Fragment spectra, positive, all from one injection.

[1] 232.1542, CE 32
60.0810 6 = C3H10N+
84.9596 10
85.0285 100 = C4H5O2+
100.1125 5 = C6H14N+
143.0698 15 = C7H11O3+ (C4H11NO lost)
144.0484 19
162.0608 5
168.0481 4
173.0807 28 = C8H13O4+ (C3H9N lost)
183.9125 40
199.9436 11
201.9235 12
213.9591 7
217.9542 18
219.9292 4
232.1553 92 = precursor
[M+H]+ of CAR 4:0, C11H21NO4 (rule-based lipid annotation). Eluted at 315 s.

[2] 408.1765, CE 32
56.0500 2
70.0652 14 = C4H8N+
74.0600 5 = C3H8NO+
79.9988 2
84.0446 7 = C4H6NO+
84.0809 9 = C5H10N+
86.0961 10 = C5H12N+
110.0718 15 = C5H8N3+
116.0707 58 = C5H10NO2+
119.0494 5 = C8H7O+
129.1021 5 = C6H13N2O+
130.0495 3
136.0515 3
136.0757 100 = C8H10NO+
147.0452 2
147.0748 2
161.0937 2
173.1282 3
189.0849 2
247.1099 2
275.1044 2
279.1339 27 = C14H19N2O4+
293.1136 21 = C14H17N2O5+
Ion C19H26N3O7+, likely [M+H]+ of C19H25N3O7; structure open. (p = 0.99). Eluted at 323 s.
Chance of each structure for C19H25N3O7 [M+H]+: NC(CCC(=O)NC(Cc1ccc(O)cc1)C(=O)N1CCCC1C(=O)O)C(=O)O (in silico), p=0.13; Tyr-Glu-Pro, NC(Cc1ccc(O)cc1)C(=O)NC(CCC(=O)O)C(=O)N1CCCC1C(=O)O, p=0.04; not listed, p=0.83

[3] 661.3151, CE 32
70.0652 21 = C4H8N+
72.0809 24 = C4H10N+
84.0446 13 = C4H6NO+
86.0964 10 = C5H12N+
102.0551 10 = C4H8NO2+
110.0714 11 = C5H8N3+
112.0871 17 = C5H10N3+
115.0868 12 = C5H11N2O+
138.0914 4 = C8H12NO+
140.0832 4
156.1020 5 = C8H14NO2+
183.1129 30 = C9H15N2O2+
201.1234 27 = C9H17N2O3+
211.1080 9 = C10H15N2O3+
239.1496 8
241.0804 4 = C8H11N5O4+•
241.1308 12 = C12H19NO4+•
259.0930 7
269.1247 6 = C11H17N4O4+
287.1357 7
350.1813 6
385.2202 9 = C16H29N6O5+
403.2298 5
416.1762 13 = C15H30NO12+
514.2621 4
532.2729 24 = C21H38N7O9+
643.3031 7 = C26H43N8O11+ (H2O lost)
661.3155 100 = precursor
Ion C26H45N8O12+, likely [M+H]+ of C26H44N8O12; structure open. (p = 0.99). Eluted at 334 s.

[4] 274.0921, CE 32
121.0285 100 = C7H5O2+
167.0339 56 = C8H7O4+
172.0605 23 = C7H10NO4+
196.0627 15
197.0446 51 = C9H9O5+ (C2H7NO2 lost)
274.0889 29
Ion formula C11H16NO7+; adduct and structure open. (p = 1.00). Eluted at 311 s.

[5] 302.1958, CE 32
60.0807 6 = C3H10N+
81.0696 6 = C6H9+
84.0797 3
85.0285 53 = C4H5O2+
86.0967 6 = C5H12N+
95.0858 30 = C7H11+
97.0655 4 = C6H9O+
123.0804 13 = C8H11O+
141.0907 14 = C8H13O2+
144.1018 5 = C7H14NO2+
225.1113 10 = C12H17O4+ (C3H11NO lost)
243.1220 8 = C12H19O5+ (C3H9N lost)
302.1969 100 = precursor
[M+H]+ of CAR 8:1;O, C15H27NO5 (rule-based lipid annotation). Only the carbons, unsaturation and extra oxygens of the chain are known. Eluted at 320 s.

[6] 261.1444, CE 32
70.0656 13
84.0446 39 = C4H6NO+
86.0965 100 = C5H12N+
98.0591 4
107.0491 9
130.0500 17 = C5H8NO3+
132.0787 4
132.1020 98 = C6H14NO2+
136.0758 18
142.0502 5 = C6H8NO3+
154.0760 3
169.0866 4 = C9H13O3+ (C2H8N2O2 lost)
173.0495 4
174.9736 6
198.1129 25 = C10H16NO3+ (CH5NO2 lost)
219.0148 4
233.1253 3
243.1346 3 = C11H19N2O4+ (H2O lost)
244.1200 21
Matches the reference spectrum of gamma-Glutamylleucine. Formula C11H20N2O5, ion [M+H]+, structure C(=O)(O)C(N)CCC(=O)NC(CC(C)C)C(=O)O. A positional isomer or stereoisomer could give the same spectrum. Eluted at 323 s.

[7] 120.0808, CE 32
74.0599 2
79.0550 1
84.9596 2
87.9554 1
88.9525 1
91.0542 2 = C7H7+ (CH3N lost)
93.0699 7 = C7H9+ (HCN lost)
103.0543 21 = C8H7+ (NH3 lost)
104.0564 1
104.9478 1
111.0232 1
113.8843 1
118.0637 1
120.0808 100 = precursor
Ion formula C8H10N+; adduct and structure open. (p = 1.00). Eluted at 335 s.

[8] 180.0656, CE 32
84.9594 7
87.9451 2
88.9530 2
102.9696 2
103.9402 5
105.0336 100 = C7H5O+ (C2H5NO2 lost)
121.9487 1
134.0964 2
145.9663 1
147.9670 5
165.9778 1
Ion formula C9H10NO3+; adduct and structure open. (p = 1.00). Eluted at 330 s.

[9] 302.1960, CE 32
57.0338 2 = C3H5O+
60.0809 6 = C3H10N+
81.0701 4 = C6H9+
85.0285 46 = C4H5O2+
85.9466 2
95.0856 38 = C7H11+
113.0961 9 = C7H13O+
123.0807 8 = C8H11O+
141.0908 9 = C8H13O2+
144.1015 3 = C7H14NO2+
225.1112 2
302.1963 100 = precursor
CAR 8:1;O, C15H27NO5, [M+H]+; acylcarnitine by its class-specific fragments. Eluted at 336 s.

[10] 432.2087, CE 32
70.0653 46 = C4H8N+
84.0807 100 = C5H10N+
86.0968 74 = C5H12N+
87.0558 35 = C3H7N2O+
110.0719 88 = C5H8N3+
129.1048 26
141.1029 26 = C7H13N2O+
183.1152 29
187.0719 37 = C7H11N2O4+
198.1785 21
201.1230 98 = C9H17N2O3+
204.0985 72 = C7H14N3O4+
229.1200 37
343.1646 23 = C17H21N5O3+•
344.1497 31
410.2289 27
432.2038 23
Ion C17H30N5O8+, likely [M+H]+ of C17H29N5O8; structure open. Likely class: Polypeptides. (p = 0.93). Eluted at 316 s.

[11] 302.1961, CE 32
60.0813 3
70.0653 4 = C4H8N+
81.0698 6 = C6H9+
85.0285 66 = C4H5O2+
95.0854 30 = C7H11+
104.0097 2
123.0813 16 = C8H11O+
141.0908 17 = C8H13O2+
209.9798 2
225.1123 15 = C12H17O4+ (C3H11NO lost)
243.1222 15 = C12H19O5+ (C3H9N lost)
302.1961 100 = precursor
Lipid: CAR 8:1;O (C15H27NO5, [M+H]+). Eluted at 332 s.

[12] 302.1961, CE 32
60.0808 6 = C3H10N+
81.0700 3 = C6H9+
85.0285 40 = C4H5O2+
95.0856 56 = C7H11+
123.0808 17 = C8H11O+
130.0653 6 = C9H8N+
132.8408 1
141.0912 16 = C8H13O2+
144.1019 4 = C7H14NO2+
170.0622 2
188.0709 5
225.1119 3 = C12H17O4+ (C3H11NO lost)
243.1239 6 = C12H19O5+ (C3H9N lost)
302.1960 100 = precursor
CAR 8:1;O, C15H27NO5, [M+H]+; acylcarnitine by its class-specific fragments. Eluted at 324 s.

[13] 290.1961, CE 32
55.0547 1
56.9192 1
60.0447 2
60.0813 7 = C3H10N+
64.0212 1
70.0656 2
83.0859 5 = C6H11+
84.0445 13 = C4H6NO+
85.0285 66 = C4H5O2+
103.0392 3
110.0717 13
111.0810 4 = C7H11O+
121.0405 1
129.0667 6
129.0911 4 = C7H13O2+
136.0435 2
144.1033 4
145.0497 16 = C6H9O4+
157.0505 2
178.1346 3
213.1134 4
218.8683 4
221.1301 3
223.1563 5
231.1245 5
237.1422 1
251.1517 5
290.1979 100 = precursor
[M+H]+ of CAR 7:0;O, C14H27NO5 (rule-based lipid annotation). Eluted at 331 s.

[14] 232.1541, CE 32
60.0806 10 = C3H10N+
85.0283 100 = C4H5O2+
113.9505 5
143.0712 18 = C7H11O3+ (C4H11NO lost)
148.0656 5
173.0815 19 = C8H13O4+ (C3H9N lost)
174.1284 8
183.9104 28
185.9325 6
201.9233 7
216.0057 5
217.9548 10
232.1549 87 = precursor
Lipid: CAR 4:0 (C11H21NO4, [M+H]+). Eluted at 325 s.

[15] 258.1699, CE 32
60.0809 9 = C3H10N+
69.0695 4 = C5H9+
84.0809 6 = C5H10N+
85.0285 100 = C4H5O2+
104.1067 28 = C5H14NO+
110.0712 10
144.1017 3
184.0733 3
199.0960 26 = C10H15O4+ (C3H9N lost)
218.8629 3
243.9307 5
258.1695 94 = precursor
Fragments are those of a acylcarnitine. Mass fits CAR 6:1, C13H23NO4, as [M+H]+. Eluted at 319 s.

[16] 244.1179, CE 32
69.0699 6 = C5H9+
85.0283 8 = C4H5O2+
86.0966 12 = C5H12N+
130.0502 6 = C5H8NO3+
142.0500 36 = C6H8NO3+
156.0658 3
169.0862 37 = C9H13O3+ (C2H5NO2 lost)
185.0853 2
185.9094 2
198.1124 83 = C10H16NO3+ (CH2O2 lost)
216.9426 2
226.0724 2
232.1633 2
244.1186 100 = precursor
Ion formula C11H18NO5+; adduct and structure open. (p = 1.00). Eluted at 318 s.

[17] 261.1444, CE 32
84.0445 29 = C4H6NO+
86.0964 82 = C5H12N+
130.0504 12 = C5H8NO3+
132.1020 100 = C6H14NO2+
132.1223 7
198.1121 27 = C10H16NO3+ (CH5NO2 lost)
244.1174 20 = C11H18NO5+ (NH3 lost)
261.1445 41 = precursor
Putatively gamma-Glutamylleucine (C11H20N2O5, [M+H]+): CC(C)CC(NC(=O)CCC(N)C(=O)O)C(=O)O Regioisomers cannot be ruled out by MS2. Eluted at 318 s.

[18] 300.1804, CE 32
60.0812 7 = C3H10N+
69.0700 4 = C5H9+
70.0652 4 = C4H8N+
79.0543 22 = C6H7+
85.0286 17 = C4H5O2+
86.0966 3 = C5H12N+
93.0699 7 = C7H9+
96.8627 2
97.0649 28 = C6H9O+
100.9382 3
116.0716 3 = C5H10NO2+
139.0758 8 = C8H11O2+
144.1026 4 = C7H14NO2+
241.1077 8 = C12H17O5+ (C3H9N lost)
266.0208 3
268.0100 2
282.0502 13
284.0342 10
286.0298 5
300.1816 100 = precursor
acylcarnitine; CAR 8:2;O; C15H25NO5; [M+H]+. Eluted at 333 s.

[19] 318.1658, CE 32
86.0963 35 = C5H12N+
110.0241 6 = C5H4NO2+
132.1025 34 = C6H14NO2+
159.0762 100 = C6H11N2O3+
187.0716 54 = C7H11N2O4+
254.1561 9
Ion C13H24N3O6+, likely [M+H]+ of C13H23N3O6; structure open. (p = 0.98). Eluted at 309 s.
Chance of each structure for C13H23N3O6 [M+H]+: Asp-Ala-Leu, CC(C)CC(NC(=O)C(C)NC(=O)C(N)CC(=O)O)C(=O)O, p=0.18; Asp-Ala-Ile, CCC(C)C(NC(=O)C(C)NC(=O)C(N)CC(=O)O)C(=O)O, p=0.11; not listed, p=0.71

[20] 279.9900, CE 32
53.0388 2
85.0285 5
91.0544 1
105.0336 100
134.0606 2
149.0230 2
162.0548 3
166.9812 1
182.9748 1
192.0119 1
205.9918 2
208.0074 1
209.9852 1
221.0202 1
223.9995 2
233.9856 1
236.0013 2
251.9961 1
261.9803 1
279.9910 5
Unassigned. Eluted at 328 s.

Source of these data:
Sample origin: Homo sapiens
Acquired on: Thermo Q Exactive HF-X Orbitrap
Run details: birth outcome: Live birth; clinical group: normal semen quality; material: seminal plasma; chromatography: Reversed phase; Acquity UPLC HSS T3 C18 (100 x 2.1mm, 1.8um); seminal quality: NSQ
Project: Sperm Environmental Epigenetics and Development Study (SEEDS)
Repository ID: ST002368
